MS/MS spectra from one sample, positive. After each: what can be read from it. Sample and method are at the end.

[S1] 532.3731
strong (>30%): 104.107 [C5H14NO+] 473.300 [C23H47NaO6P+ (loss of C3H9N)]
medium (5-30%): 86.096 [C5H12N+] 146.982 [C2H5NaO4P+] 474.303 532.373 [precursor]
weak (<5%): 60.081 105.110 134.032 472.287
ID: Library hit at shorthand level: LPC O-18:0 | C26H56NO6P | [M+Na]+. The spectrum gives chain length, not branching or attachment site. RT = 7.1 min

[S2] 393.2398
strong (>30%): 155.010 [C3H8O5P+]
medium (5-30%): 57.070 [C4H9+] 67.055 [C5H7+] 71.086 [C5H11+] 81.070 [C6H9+] 83.086 [C6H11+] 85.101 [C6H13+] 95.085 [C7H11+] 98.984 [H4O4P+] 109.101 [C8H13+]
ID: The ion is C19H38O6P+. Likely class: Glycerophospholipids. Estimated probability 1.00. RT = 7.1 min.
Ranked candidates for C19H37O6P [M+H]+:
- CPA(16:0/0:0), CCCCCCCCCCCCCCCC(=O)OCC1COP(=O)(O)O1: 30%
- not listed: 70%

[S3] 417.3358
strong (>30%): 97.065 [C6H9O+] 109.065 [C7H9O+] 109.101 [C8H13+] 417.336 [precursor]
medium (5-30%): 81.070 [C6H9+] 95.085 [C7H11+] 127.112 [C8H15O+] 145.122 [C8H17O2+] 271.205 [C19H27O+] 273.221 [C19H29O+]
ID: The ion is C27H45O3+. Likely class: Steroids and steroid derivatives. Estimated probability 1.00. RT = 7.1 min

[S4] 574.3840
strong (>30%): 104.107 [C5H14NO+] 515.310 [C25H49NaO7P+ (loss of C3H9N)]
medium (5-30%): 86.096 [C5H12N+] 146.982 [C2H5NaO4P+] 369.337 [C23H45O3+] 438.207 574.384 [precursor]
weak (<5%): 105.110 184.073 516.313
ID: Ion C28H58NNaO7P+, likely [M+Na]+ of C28H58NO7P; structure open. Likely class: Glycerophospholipids. Estimated probability 0.98. RT = 7.1 min

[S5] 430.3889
strong (>30%): 156.138 [C9H18NO+] 174.149 [C9H20NO2+] 297.278 [C19H37O2+] 430.389 [precursor]
medium (5-30%): 57.070 [C4H9+] 71.086 [C5H11+] 81.070 [C6H9+] 98.096 [C6H12N+] 114.091 [C6H12NO+] 116.107 [C6H14NO+]
ID: Ion C25H52NO4+, likely [M+H]+ of C25H51NO4; structure open. Likely class: Fatty Acyls. Estimated probability 0.96. RT = 7.1 min.
Ranked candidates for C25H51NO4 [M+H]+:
- CCCCCCCCCCCCCCCC(=O)OC(C)CN(CC(C)O)CC(C)O (in silico): 19%
- not listed: 81%

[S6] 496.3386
strong (>30%): 104.107 [C5H14NO+] 184.073 [C5H15NO4P+]
medium (5-30%): 60.081 [C3H10N+] 86.096 [C5H12N+] 125.000 [C2H6O4P+] 496.338 [precursor]
weak (<5%): 105.111 185.077 355.322 [C22H43O3+] 478.329 [C24H49NO6P+ (loss of H2O)]
ID: LPC 16:0, C24H50NO7P, [M+H]+; lysophosphatidylcholine by its class-specific fragments. Branching and the place of the chain on the backbone are not determined. RT = 7.1 min

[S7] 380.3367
strong (>30%): 57.070 [C4H9+] 89.060 133.086 195.123 [C8H19O5+] 331.263 363.313
medium (5-30%): 71.086 [C5H11+] 85.101 [C6H13+] 264.268 [C18H34N+] 303.267
ID: The ion is C20H46NO5+. Likely class: Organooxygen compounds. Estimated probability 0.98. RT = 7.2 min

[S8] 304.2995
strong (>30%): 304.299 [precursor]
medium (5-30%): 80.050 [C5H6N+] 90.977
weak (<5%): 57.070 [C4H9+] 71.086 [C5H11+] 113.060 212.125 242.133 251.140 264.195
ID: Cetylpyridinium, CCCCCCCCCCCCCCCC[n+]1ccccc1 or a close isomer (C21H38N, [M]+). Estimated probability 0.92. RT = 7.2 min.
Ranked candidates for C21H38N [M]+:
- Cetylpyridinium, CCCCCCCCCCCCCCCC[n+]1ccccc1: 92%
- not listed: 8%

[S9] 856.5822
strong (>30%): 86.096 [C5H12N+] 146.982 [C2H5NaO4P+] 184.073
medium (5-30%): 57.070 [C4H9+] 67.055 [C5H7+] 71.073 95.086 [C7H11+] 185.077 673.517 674.523
ID: Ion C48H84NNaO8P+, likely [M+Na]+ of C48H84NO8P; structure open. Estimated probability 0.90. RT = 7.2 min

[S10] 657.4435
strong (>30%): 86.096 [C5H12N+] 196.133 [C11H18NO2+] 214.144 [C11H20NO3+]
medium (5-30%): 186.149 [C10H20NO2+] 197.137 314.196 [C16H28NO5+]
weak (<5%): 104.107 184.074 527.332 [C27H47N2O8+] 640.417
ID: [M+NH4]+, C33H57N3O9, CC(C)C1OC(=O)C(C(C)C)N(C)C(=O)C(C(C)C)OC(=O)C(C(C)C)N(C)C(=O)C(C(C)C)OC(=O)C(C(C)C)N(C)C1=O, Enniatin B [level 2]. Class: Peptidomimetics. RT = 7.2 min

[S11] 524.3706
strong (>30%): 104.107 [C5H14NO+] 184.073 [C5H15NO4P+]
medium (5-30%): 86.096 [C5H12N+] 125.000 [C2H6O4P+] 524.371 [precursor]
weak (<5%): 60.081 [C3H10N+] 105.110 185.077 341.306 506.360 [C26H53NO6P+ (loss of H2O)]
ID: [M+H]+ of LPC 18:0, C26H54NO7P (rule-based lipid annotation). Branching and the place of the chain on the backbone are not determined. RT = 7.2 min

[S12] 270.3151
strong (>30%): 57.070 [C4H9+] 71.086 [C5H11+] 270.315 [precursor]
medium (5-30%): 85.101 [C6H13+]
weak (<5%): 69.070 [C5H9+] 72.089 81.070 83.086 [C6H11+] 95.085 135.003
ID: The ion is C18H40N+. Likely class: Organonitrogen compounds. Estimated probability 1.00. RT = 7.2 min

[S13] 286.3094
strong (>30%): 57.070 [C4H9+] 71.086 [C5H11+] 286.310 [precursor]
medium (5-30%): 69.070 [C5H9+] 85.101 [C6H13+]
weak (<5%): 83.085 [C6H11+] 95.086 [C7H11+] 97.101 [C7H13+] 228.940 249.957
ID: The ion is C18H40NO+. Estimated probability 1.00. RT = 7.2 min

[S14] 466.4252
strong (>30%): 309.278 [C20H37O2+] 366.337 [C23H44NO2+] 466.426 [precursor]
medium (5-30%): 62.060 [C2H8NO+] 83.085 [C6H11+] 84.081 [C5H10N+] 102.091 [C5H12NO+] 294.316 [C20H40N+] 326.304 [C20H40NO2+] 367.342
ID: Ion C29H56NO3+, likely [M+H]+ of C29H55NO3; structure open. Estimated probability 0.93. RT = 7.3 min.
Ranked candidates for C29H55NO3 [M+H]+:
- CCCCCCCCC=CCCCCCCCC(=O)OCCN1C(C)(C)CC(O)CC1(C)C (in silico): 17%
- not listed: 83%

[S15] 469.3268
strong (>30%): 95.085 [C7H11+] 96.044 [C5H6NO+] 97.040 [C4H5N2O+] 108.045 [C6H6NO+] 126.055 [C6H8NO2+] 127.050 [C5H7N2O2+] 144.066 [C6H10NO3+] 151.050 [C7H7N2O2+] 169.061 [C7H9N2O3+] 187.072 [C7H11N2O4+]
ID: The ion is C25H45N2O6+. Estimated probability 0.94. RT = 7.3 min.
Ranked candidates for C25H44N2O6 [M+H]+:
- CCCCCCCCC=CCCCCCCCC(=O)OCC1OC2NC(=O)NC2C(O)C1O (in silico): 11%
- not listed: 89%

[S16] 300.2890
strong (>30%): 62.060 [C2H8NO+]
medium (5-30%): 57.070 [C4H9+] 71.086 [C5H11+] 283.262 [C18H35O2+ (loss of NH3)] 300.289 [precursor]
weak (<5%): 81.070 [C6H9+] 85.101 [C6H13+] 95.086 [C7H11+] 109.101 [C8H13+] 282.278 [C18H36NO+ (loss of H2O)]
ID: [M+H]+, C18H37NO2, CCCCCCCCCCCCCCCC(=O)NCCO, Palmitoylethanolamide [level 2] Shorthand NAE 16:0. The spectrum does not place double bonds or branches. Belongs to Organic acids and derivatives / Carboximidic acids and derivatives. RT = 7.3 min

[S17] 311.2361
strong (>30%): 293.226 [C22H29+ (loss of H2O)] 311.235 [precursor]
medium (5-30%): 81.070 [C6H9+] 95.086 [C7H11+] 131.085 [C10H11+] 159.081 [C11H11O+] 211.148 [C16H19+] 227.179 [C17H23+ (loss of C5H8O)] 237.163 [C18H21+ (loss of C4H10O)] 270.314
ID: Tentative composition C22H31O+. Estimated probability 0.84. RT = 7.3 min

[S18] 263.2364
strong (>30%): 67.054 [C5H7+] 81.070 [C6H9+] 95.085 [C7H11+] 109.101 [C8H13+] 123.117 [C9H15+] 245.226 [C18H29+ (loss of H2O)] 263.238 [precursor]
medium (5-30%): 57.070 [C4H9+] 79.054 [C6H7+] 119.086 [C9H11+]
ID: The ion is C18H31O+. Likely class: Fatty Acyls. Estimated probability 1.00. RT = 7.4 min

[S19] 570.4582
strong (>30%): 89.060 [C4H9O2+] 133.086 [C6H13O3+]
medium (5-30%): 177.112 [C8H17O4+] 371.228 [C16H35O9+]
weak (<5%): 87.044 [C4H7O2+] 107.070 184.074 221.138 327.203 349.213
ID: Ion C29H64NO9+, likely [M+NH4]+ of C29H60O9; structure open. Estimated probability 0.96. RT = 7.4 min.
Ranked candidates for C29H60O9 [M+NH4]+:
- CCCCCCCCCCCC(C)OCCOCCOCCOCCOCCOCCOCCOCCO: 26%
- CCCCCCCCCCCCCOCCOCCOCCOCCOCCOCCOCCOCCO: 14%
- CCCCCCCCCCC(CC)OCCOCCOCCOCCOCCOCCOCCOCCO (in silico): 4%
- CCCCCCC(CCCCCC)OCCOCCOCCOCCOCCOCCOCCOCCO (in silico): 3%
- not listed: 53%

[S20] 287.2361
strong (>30%): 57.070 [C4H9+] 269.226 [C20H29+ (loss of H2O)] 287.236 [precursor]
medium (5-30%): 71.086 [C5H11+] 85.101 [C6H13+] 105.070 [C8H9+] 131.085 [C10H11+] 133.101 [C10H13+] 171.117 [C13H15+] 203.179 [C15H23+ (loss of C5H8O)]
ID: The ion is C20H31O+. Estimated probability 1.00. RT = 7.4 min
